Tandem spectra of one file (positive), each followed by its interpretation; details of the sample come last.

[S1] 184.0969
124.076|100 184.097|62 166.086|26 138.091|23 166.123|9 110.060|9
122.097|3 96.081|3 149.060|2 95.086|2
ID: The ion is C9H14NO3+. (p = 1.00). It comes off at 4.0 min.
Peak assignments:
- m/z 184.097 precursor
- m/z 166.086 C9H12NO2+
- m/z 138.091 C8H12NO+
- m/z 124.076 C7H10NO+
- m/z 110.060 C6H8NO+

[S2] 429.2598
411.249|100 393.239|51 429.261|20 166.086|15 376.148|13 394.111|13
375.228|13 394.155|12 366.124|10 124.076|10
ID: Likely formula C21H36N2O7 ([M+H]+, ion C21H37N2O7+). (p = 0.85). It comes off at 4.0 min.
Peak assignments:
- m/z 429.261 precursor
- m/z 411.249 C21H35N2O6+
- m/z 393.239 C21H33N2O5+
- m/z 375.228 C21H31N2O4+
- m/z 166.086 C9H12NO2+
- m/z 124.076 C7H10NO+

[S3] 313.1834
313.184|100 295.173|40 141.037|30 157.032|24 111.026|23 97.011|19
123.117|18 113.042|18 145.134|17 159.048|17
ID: Tentative composition C17H29O3S+. (p = 0.85). It comes off at 4.2 min.
Peak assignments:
- m/z 313.184 precursor
- m/z 295.173 C17H27O2S+
- m/z 159.048 C7H11O2S+
- m/z 157.032 C7H9O2S+
- m/z 141.037 C7H9OS+
- m/z 123.117 C9H15+
- m/z 113.042 C6H9S+
- m/z 111.026 C6H7S+
- m/z 97.011 C5H5S+

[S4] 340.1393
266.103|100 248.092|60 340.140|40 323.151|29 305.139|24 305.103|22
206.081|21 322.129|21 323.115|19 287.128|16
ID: Likely formula C16H21NO7 ([M+H]+, ion C16H22NO7+). (p = 0.76). It comes off at 4.2 min.
Peak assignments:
- m/z 340.140 precursor
- m/z 322.129 C16H20NO6+
- m/z 305.103 C16H17O6+
- m/z 266.103 C13H16NO5+
- m/z 248.092 C13H14NO4+
- m/z 206.081 C11H12NO3+

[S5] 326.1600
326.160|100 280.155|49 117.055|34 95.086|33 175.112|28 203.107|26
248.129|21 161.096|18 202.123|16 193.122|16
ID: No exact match. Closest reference: 3-Pyrrolidineacetic acid, 2-carboxy-4-[(1Z,3E,5R)-5-carboxy-1-methyl-1,3-hexadien-1-yl]-, (2S,3S,4S)-, CC(=CC=CC(C)C(=O)O)C1CNC(C(=O)O)C1CC(=O)O ([M+H]+ 312.1442), shifted by +14.0157 (+CH2). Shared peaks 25, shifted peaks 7. So [M+H]+ of C16H23NO6. The link is tentative. It comes off at 4.3 min.
Peak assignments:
- m/z 326.160 precursor
- m/z 280.155 C15H22NO4+
- m/z 248.129 C14H18NO3+
- m/z 203.107 C13H15O2+
- m/z 202.123 C13H16NO+
- m/z 193.122 C12H17O2+
- m/z 175.112 C12H15O+
- m/z 161.096 C11H13O+
- m/z 95.086 C7H11+

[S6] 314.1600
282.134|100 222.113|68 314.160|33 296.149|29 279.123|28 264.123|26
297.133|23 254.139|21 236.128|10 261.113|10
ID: The ion is C15H24NO6+. (p = 1.00). It comes off at 4.3 min.
Peak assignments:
- m/z 314.160 precursor
- m/z 297.133 C15H21O6+
- m/z 296.149 C15H22NO5+
- m/z 282.134 C14H20NO5+
- m/z 279.123 C15H19O5+
- m/z 264.123 C14H18NO4+
- m/z 261.113 C15H17O4+
- m/z 254.139 C13H20NO4+
- m/z 236.128 C13H18NO3+
- m/z 222.113 C12H16NO3+

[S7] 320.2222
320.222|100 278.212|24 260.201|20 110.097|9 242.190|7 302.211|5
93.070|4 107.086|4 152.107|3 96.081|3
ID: The ion is C19H30NO3+. (p = 1.00). It comes off at 4.3 min.
Peak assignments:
- m/z 320.222 precursor
- m/z 302.211 C19H28NO2+
- m/z 278.212 C17H28NO2+
- m/z 260.201 C17H26NO+
- m/z 242.190 C17H24N+
- m/z 152.107 C9H14NO+
- m/z 110.097 C7H12N+
- m/z 107.086 C8H11+
- m/z 96.081 C6H10N+
- m/z 93.070 C7H9+

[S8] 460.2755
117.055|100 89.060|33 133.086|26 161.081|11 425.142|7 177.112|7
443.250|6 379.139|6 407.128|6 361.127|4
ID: Likely formula C19H38O11 ([M+NH4]+, ion C19H42NO11+). (p = 0.99). It comes off at 4.4 min.
Peak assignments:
- m/z 443.250 C19H39O11+
- m/z 177.112 C8H17O4+
- m/z 161.081 C7H13O4+
- m/z 133.086 C6H13O3+
- m/z 117.055 C5H9O3+
- m/z 89.060 C4H9O2+
Structure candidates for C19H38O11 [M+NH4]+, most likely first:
- COC(=O)COCCOCCOCCOCCOCCOCCOCCOCCO (23%)
- O=C(O)CCOCCOCCOCCOCCOCCOCCOCCOCCO (7%)
- not listed (70%)

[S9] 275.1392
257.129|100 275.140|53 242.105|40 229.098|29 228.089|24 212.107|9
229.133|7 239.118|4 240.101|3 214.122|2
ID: Likely formula C15H18N2O3 ([M+H]+, ion C15H19N2O3+). (p = 0.94). It comes off at 4.7 min.
Peak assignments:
- m/z 275.140 precursor
- m/z 257.129 C15H17N2O2+
- m/z 242.105 C14H14N2O2+•
- m/z 239.118 C15H15N2O+
- m/z 229.133 C14H17N2O+
- m/z 229.098 C13H13N2O2+
- m/z 228.089 C13H12N2O2+•
- m/z 212.107 C14H14NO+

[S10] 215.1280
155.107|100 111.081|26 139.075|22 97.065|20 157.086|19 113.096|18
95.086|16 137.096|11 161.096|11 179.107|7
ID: The ion is C11H19O4+. (p = 1.00). It comes off at 4.7 min.
Peak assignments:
- m/z 179.107 C11H15O2+
- m/z 161.096 C11H13O+
- m/z 157.086 C8H13O3+
- m/z 155.107 C9H15O2+
- m/z 139.075 C8H11O2+
- m/z 137.096 C9H13O+
- m/z 113.096 C7H13O+
- m/z 111.081 C7H11O+
- m/z 97.065 C6H9O+
- m/z 95.086 C7H11+

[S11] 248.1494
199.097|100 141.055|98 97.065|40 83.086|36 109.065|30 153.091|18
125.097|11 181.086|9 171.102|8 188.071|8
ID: Likely formula C11H18O5 ([M+NH4]+, ion C11H22NO5+). (p = 0.99). It comes off at 4.7 min.
Peak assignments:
- m/z 199.097 C10H15O4+
- m/z 181.086 C10H13O3+
- m/z 171.102 C9H15O3+
- m/z 153.091 C9H13O2+
- m/z 125.097 C8H13O+
- m/z 109.065 C7H9O+
- m/z 97.065 C6H9O+
- m/z 83.086 C6H11+

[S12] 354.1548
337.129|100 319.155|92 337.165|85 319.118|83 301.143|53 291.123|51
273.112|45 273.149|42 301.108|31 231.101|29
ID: The ion is C17H24NO7+. (p = 1.00). It comes off at 4.9 min.
Peak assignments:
- m/z 337.129 C17H21O7+
- m/z 319.118 C17H19O6+
- m/z 301.108 C17H17O5+
- m/z 291.123 C16H19O5+
- m/z 273.112 C16H17O4+
- m/z 231.101 C14H15O3+

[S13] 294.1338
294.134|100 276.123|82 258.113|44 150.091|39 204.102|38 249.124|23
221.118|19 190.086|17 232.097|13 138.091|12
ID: Likely formula C15H19NO5 ([M+H]+, ion C15H20NO5+). (p = 0.80). It comes off at 4.9 min.
Peak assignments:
- m/z 294.134 precursor
- m/z 276.123 C15H18NO4+
- m/z 258.113 C15H16NO3+
- m/z 232.097 C13H14NO3+
- m/z 221.118 C13H17O3+
- m/z 204.102 C12H14NO2+
- m/z 190.086 C11H12NO2+
- m/z 150.091 C9H12NO+
- m/z 138.091 C8H12NO+

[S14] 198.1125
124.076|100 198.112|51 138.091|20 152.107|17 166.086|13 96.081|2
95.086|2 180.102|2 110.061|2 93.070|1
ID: Likely formula C10H15NO3 ([M+H]+, ion C10H16NO3+). (p = 0.73). It comes off at 5.0 min.
Peak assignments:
- m/z 198.112 precursor
- m/z 166.086 C9H12NO2+
- m/z 152.107 C9H14NO+
- m/z 138.091 C8H12NO+
- m/z 124.076 C7H10NO+

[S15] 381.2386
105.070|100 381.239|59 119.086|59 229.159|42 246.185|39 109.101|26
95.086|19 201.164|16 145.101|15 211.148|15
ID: Level 4: C20H32N2O5 | [M+H]+. It comes off at 5.1 min.
Peak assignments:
- m/z 381.239 precursor
- m/z 246.185 C16H24NO+
- m/z 229.159 C16H21O+
- m/z 201.164 C15H21+
- m/z 145.101 C11H13+
- m/z 119.086 C9H11+
- m/z 109.101 C8H13+
- m/z 105.070 C8H9+
- m/z 95.086 C7H11+

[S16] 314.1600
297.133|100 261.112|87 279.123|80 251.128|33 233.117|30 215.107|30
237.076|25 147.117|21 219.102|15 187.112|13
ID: Likely formula C15H20O6 ([M+NH4]+, ion C15H24NO6+). (p = 1.00). It comes off at 5.1 min.
Peak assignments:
- m/z 297.133 C15H21O6+
- m/z 279.123 C15H19O5+
- m/z 261.112 C15H17O4+
- m/z 251.128 C14H19O4+
- m/z 237.076 C12H13O5+
- m/z 233.117 C14H17O3+
- m/z 219.102 C13H15O3+
- m/z 215.107 C14H15O2+
- m/z 187.112 C13H15O+
- m/z 147.117 C11H15+

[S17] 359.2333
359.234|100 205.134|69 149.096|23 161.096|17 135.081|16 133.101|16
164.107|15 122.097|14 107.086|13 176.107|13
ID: The ion is C21H31N2O3+. (p = 0.93). It comes off at 5.2 min.
Peak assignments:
- m/z 359.234 precursor
- m/z 205.134 C12H17N2O+
- m/z 176.107 C11H14NO+
- m/z 164.107 C10H14NO+
- m/z 161.096 C11H13O+
- m/z 149.096 C10H13O+
- m/z 135.081 C9H11O+
- m/z 133.101 C10H13+
- m/z 122.097 C8H12N+
- m/z 107.086 C8H11+

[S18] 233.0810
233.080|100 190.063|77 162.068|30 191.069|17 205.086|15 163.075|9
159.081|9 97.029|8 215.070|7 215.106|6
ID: The ion is C13H13O4+. (p = 1.00). It comes off at 5.3 min.
Peak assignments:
- m/z 233.080 precursor
- m/z 215.070 C13H11O3+
- m/z 205.086 C12H13O3+
- m/z 190.063 C11H10O3+•
- m/z 163.075 C10H11O2+
- m/z 162.068 C10H10O2+•
- m/z 159.081 C11H11O+
- m/z 97.029 C5H5O2+

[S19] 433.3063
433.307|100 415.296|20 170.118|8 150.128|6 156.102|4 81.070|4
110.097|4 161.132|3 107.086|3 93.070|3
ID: The ion is C25H41N2O4+. (p = 0.99). It comes off at 5.4 min.
Peak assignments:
- m/z 433.307 precursor
- m/z 415.296 C25H39N2O3+
- m/z 170.118 C9H16NO2+
- m/z 161.132 C12H17+
- m/z 156.102 C8H14NO2+
- m/z 150.128 C10H16N+
- m/z 110.097 C7H12N+
- m/z 107.086 C8H11+
- m/z 93.070 C7H9+
- m/z 81.070 C6H9+

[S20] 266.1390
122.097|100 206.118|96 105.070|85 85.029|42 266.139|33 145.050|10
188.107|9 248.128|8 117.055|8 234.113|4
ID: The ion is C14H20NO4+. (p = 0.99). It comes off at 5.4 min.
Peak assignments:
- m/z 266.139 precursor
- m/z 248.128 C14H18NO3+
- m/z 234.113 C13H16NO3+
- m/z 206.118 C12H16NO2+
- m/z 188.107 C12H14NO+
- m/z 145.050 C6H9O4+
- m/z 122.097 C8H12N+
- m/z 117.055 C5H9O3+
- m/z 105.070 C8H9+
- m/z 85.029 C4H5O2+

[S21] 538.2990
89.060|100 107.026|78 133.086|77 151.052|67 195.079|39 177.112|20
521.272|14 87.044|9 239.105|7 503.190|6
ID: Likely formula C22H45ClO11 ([M+NH4]+, ion C22H49ClNO11+). (p = 0.95). It comes off at 5.5 min.
Peak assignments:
- m/z 521.272 C22H46ClO11+
- m/z 239.105 C10H20ClO4+
- m/z 195.079 C8H16ClO3+
- m/z 177.112 C8H17O4+
- m/z 151.052 C6H12ClO2+
- m/z 133.086 C6H13O3+
- m/z 107.026 C4H8ClO+
- m/z 89.060 C4H9O2+
- m/z 87.044 C4H7O2+
Structure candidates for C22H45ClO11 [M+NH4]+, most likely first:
- OCCOCCOCCOCCOCCOCCOCCOCCOCCOCCOCCCl (46%)
- not listed (54%)

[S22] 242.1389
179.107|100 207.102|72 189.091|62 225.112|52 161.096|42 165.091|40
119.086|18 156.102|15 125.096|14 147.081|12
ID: The ion is C12H20NO4+. (p = 1.00). It comes off at 5.5 min.
Peak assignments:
- m/z 225.112 C12H17O4+
- m/z 207.102 C12H15O3+
- m/z 189.091 C12H13O2+
- m/z 179.107 C11H15O2+
- m/z 165.091 C10H13O2+
- m/z 161.096 C11H13O+
- m/z 156.102 C8H14NO2+
- m/z 147.081 C10H11O+
- m/z 125.096 C8H13O+
- m/z 119.086 C9H11+

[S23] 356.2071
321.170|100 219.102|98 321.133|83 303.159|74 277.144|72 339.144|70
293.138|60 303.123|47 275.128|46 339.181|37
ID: Likely formula C18H26O6 ([M+NH4]+, ion C18H30NO6+). (p = 0.95). It comes off at 5.7 min.
Peak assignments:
- m/z 339.181 C18H27O6+
- m/z 321.170 C18H25O5+
- m/z 303.159 C18H23O4+
- m/z 293.138 C16H21O5+
- m/z 277.144 C16H21O4+
- m/z 275.128 C16H19O4+

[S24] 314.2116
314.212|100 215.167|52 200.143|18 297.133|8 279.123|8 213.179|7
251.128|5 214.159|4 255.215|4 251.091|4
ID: The ion is C20H28NO2+. (p = 0.94). It comes off at 5.8 min.
Peak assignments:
- m/z 314.212 precursor
- m/z 215.167 C15H21N+•
- m/z 214.159 C15H20N+
- m/z 200.143 C14H18N+

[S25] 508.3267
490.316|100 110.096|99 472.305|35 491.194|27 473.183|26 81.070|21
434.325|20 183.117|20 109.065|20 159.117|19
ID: Tentative composition C28H46NO7+. (p = 0.71). It comes off at 5.9 min.
Peak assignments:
- m/z 490.316 C28H44NO6+
- m/z 472.305 C28H42NO5+
- m/z 183.117 C14H15+
- m/z 159.117 C12H15+
- m/z 110.096 C7H12N+
- m/z 109.065 C7H9O+
- m/z 81.070 C6H9+

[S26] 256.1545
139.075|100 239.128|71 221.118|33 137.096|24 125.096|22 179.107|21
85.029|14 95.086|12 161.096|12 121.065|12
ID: Likely formula C13H18O4 ([M+NH4]+, ion C13H22NO4+). (p = 0.99). It comes off at 6.1 min.
Peak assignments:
- m/z 239.128 C13H19O4+
- m/z 221.118 C13H17O3+
- m/z 179.107 C11H15O2+
- m/z 161.096 C11H13O+
- m/z 139.075 C8H11O2+
- m/z 137.096 C9H13O+
- m/z 125.096 C8H13O+
- m/z 121.065 C8H9O+
- m/z 95.086 C7H11+
- m/z 85.029 C4H5O2+

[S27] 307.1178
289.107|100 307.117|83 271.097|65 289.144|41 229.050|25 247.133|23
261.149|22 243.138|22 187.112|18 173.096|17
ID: Likely formula C16H18O6 ([M+H]+, ion C16H19O6+). (p = 0.91). It comes off at 6.1 min.
Peak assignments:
- m/z 307.117 precursor
- m/z 289.107 C16H17O5+
- m/z 271.097 C16H15O4+
- m/z 229.050 C13H9O4+
- m/z 187.112 C13H15O+
- m/z 173.096 C12H13O+

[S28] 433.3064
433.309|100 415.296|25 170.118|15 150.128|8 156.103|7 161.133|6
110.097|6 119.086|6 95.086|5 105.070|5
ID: The ion is C25H41N2O4+. (p = 0.99). It comes off at 6.2 min.
Peak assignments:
- m/z 433.309 precursor
- m/z 415.296 C25H39N2O3+
- m/z 170.118 C9H16NO2+
- m/z 161.133 C12H17+
- m/z 156.103 C8H14NO2+
- m/z 150.128 C10H16N+
- m/z 119.086 C9H11+
- m/z 110.097 C7H12N+
- m/z 105.070 C8H9+
- m/z 95.086 C7H11+

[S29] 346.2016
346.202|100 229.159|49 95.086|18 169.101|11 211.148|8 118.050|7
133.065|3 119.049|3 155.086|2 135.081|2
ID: The ion is C20H28NO4+. (p = 1.00). It comes off at 6.3 min.
Peak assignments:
- m/z 346.202 precursor
- m/z 229.159 C16H21O+
- m/z 211.148 C16H19+
- m/z 169.101 C13H13+
- m/z 155.086 C12H11+
- m/z 135.081 C9H11O+
- m/z 133.065 C9H9O+
- m/z 119.049 C8H7O+
- m/z 118.050 C4H8NO3+
- m/z 95.086 C7H11+

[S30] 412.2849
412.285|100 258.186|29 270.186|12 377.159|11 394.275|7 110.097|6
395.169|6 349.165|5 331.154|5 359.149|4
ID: The ion is C26H38NO3+. (p = 0.97). It comes off at 6.3 min.
Peak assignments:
- m/z 412.285 precursor
- m/z 394.275 C26H36NO2+
- m/z 270.186 C18H24NO+
- m/z 258.186 C17H24NO+
- m/z 110.097 C7H12N+

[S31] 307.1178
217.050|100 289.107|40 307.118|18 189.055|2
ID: Likely formula C16H18O6 ([M+H]+, ion C16H19O6+). (p = 0.94). It comes off at 6.6 min.
Peak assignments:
- m/z 307.118 precursor
- m/z 289.107 C16H17O5+
- m/z 217.050 C12H9O4+

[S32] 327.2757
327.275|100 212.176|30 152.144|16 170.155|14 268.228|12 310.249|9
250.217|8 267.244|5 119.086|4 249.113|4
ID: Likely formula C17H34N4O2 ([M+H]+, ion C17H35N4O2+). (p = 0.90). It comes off at 6.7 min.
Peak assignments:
- m/z 327.275 precursor
- m/z 310.249 C17H32N3O2+
- m/z 268.228 C16H30NO2+
- m/z 267.244 C16H31N2O+
- m/z 250.217 C16H28NO+
- m/z 212.176 C11H22N3O+
- m/z 170.155 C10H20NO+
- m/z 152.144 C10H18N+
- m/z 119.086 C9H11+

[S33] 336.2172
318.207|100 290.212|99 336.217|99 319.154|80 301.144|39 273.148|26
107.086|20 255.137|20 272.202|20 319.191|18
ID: The ion is C19H30NO4+. (p = 0.98). It comes off at 6.7 min.
Peak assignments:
- m/z 336.217 precursor
- m/z 319.191 C19H27O4+
- m/z 318.207 C19H28NO3+
- m/z 290.212 C18H28NO2+
- m/z 273.148 C17H21O3+
- m/z 272.202 C18H26NO+
- m/z 255.137 C17H19O2+
- m/z 107.086 C8H11+

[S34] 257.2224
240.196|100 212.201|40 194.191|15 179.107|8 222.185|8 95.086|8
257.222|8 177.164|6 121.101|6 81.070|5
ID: The ion is C14H29N2O2+. (p = 0.97). It comes off at 6.8 min.
Peak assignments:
- m/z 257.222 precursor
- m/z 240.196 C14H26NO2+
- m/z 222.185 C14H24NO+
- m/z 212.201 C13H26NO+
- m/z 194.191 C13H24N+
- m/z 177.164 C13H21+
- m/z 121.101 C9H13+
- m/z 95.086 C7H11+
- m/z 81.070 C6H9+

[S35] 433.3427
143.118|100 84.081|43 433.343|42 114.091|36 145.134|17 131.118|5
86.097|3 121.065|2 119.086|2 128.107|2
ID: Tentative composition C26H45N2O3+. (p = 0.64). It comes off at 6.9 min.
Peak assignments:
- m/z 433.343 precursor
- m/z 145.134 C7H17N2O+
- m/z 143.118 C7H15N2O+
- m/z 131.118 C6H15N2O+
- m/z 114.091 C6H12NO+
- m/z 84.081 C5H10N+

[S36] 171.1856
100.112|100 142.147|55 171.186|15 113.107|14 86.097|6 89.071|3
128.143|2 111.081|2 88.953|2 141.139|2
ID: Likely formula C10H22N2 ([M+H]+, ion C10H23N2+). (p = 0.87). It comes off at 7.2 min.
Peak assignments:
- m/z 171.186 precursor
- m/z 113.107 C6H13N2+
- m/z 100.112 C6H14N+
- m/z 86.097 C5H12N+
Structure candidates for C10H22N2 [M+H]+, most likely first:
- N,N,N',N'-tetraethylethene-1,2-diamine, CCN(C=CN(CC)CC)CC (17%)
- not listed (83%)

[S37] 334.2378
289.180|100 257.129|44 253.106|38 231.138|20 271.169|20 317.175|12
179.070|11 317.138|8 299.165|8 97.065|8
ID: The ion is C20H32NO3+. (p = 0.92). It comes off at 7.2 min.
Peak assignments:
- m/z 289.180 C18H25O3+
- m/z 271.169 C18H23O2+
- m/z 231.138 C15H19O2+
- m/z 179.070 C10H11O3+
- m/z 97.065 C6H9O+

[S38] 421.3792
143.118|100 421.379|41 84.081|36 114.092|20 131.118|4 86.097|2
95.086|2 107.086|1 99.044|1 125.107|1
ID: Formula only (level 4): ion C26H49N2O2+; adduct uncertain. It comes off at 7.2 min.
Peak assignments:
- m/z 421.379 precursor
- m/z 143.118 C7H15N2O+
- m/z 131.118 C6H15N2O+
- m/z 114.092 C6H12NO+
- m/z 84.081 C5H10N+

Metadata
Source given for the study: Ocean Environmental Samples
Mass spectrometer: Q Exactive
Method: Q Exactive LC-MS
Project: 220420 PlumesBlooms EnvMetabOrbi
